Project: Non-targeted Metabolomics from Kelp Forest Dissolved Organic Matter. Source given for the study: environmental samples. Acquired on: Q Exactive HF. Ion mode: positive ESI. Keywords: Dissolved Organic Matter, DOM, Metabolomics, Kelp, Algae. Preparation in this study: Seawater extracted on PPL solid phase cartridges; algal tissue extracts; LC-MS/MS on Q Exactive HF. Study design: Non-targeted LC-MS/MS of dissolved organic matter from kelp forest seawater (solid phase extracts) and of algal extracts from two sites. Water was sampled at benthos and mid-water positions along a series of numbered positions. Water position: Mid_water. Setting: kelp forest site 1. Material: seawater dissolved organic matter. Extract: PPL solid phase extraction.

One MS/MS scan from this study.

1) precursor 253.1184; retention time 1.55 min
strong (>30%): 235.1092 [C12H15N2O3+ (loss of H2O)] 253.1195 [C12H17N2O4+ (precursor)]
medium (5-30%): 109.0656 [C7H9O+] 119.0858 [C9H11+] 121.0291 [C7H5O2+] 136.0762 [C8H10NO+] 137.0604 [C8H9O2+] 147.0809 [C10H11O+] 151.0759 [C9H11O2+] 165.0543 [C9H9O3+ (loss of C3H8N2O)] 203.0809 207.0643 207.1145 221.0926 [C11H13N2O3+ (loss of CH4O)]
Annotation: Ion formula C12H17N2O4+; adduct and structure open.
Structure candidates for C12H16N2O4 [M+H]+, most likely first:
- decanedioyl diisocyanate, O=C=NC(=O)CCCCCCCCC(=O)N=C=O: 0.08
- CCC1(C2=CC(O)CCC2)C(=O)NC(=O)NC1=O: 0.04
- 3,8-diisocyanatodecane-2,9-dione, CC(=O)C(CCCCC(N=C=O)C(C)=O)N=C=O: 0.04
- 3-ethyl-2,5-pyrazinedipropanoic acid, CCc1nc(CCC(=O)O)cnc1CCC(=O)O: 0.04
- other: 0.80
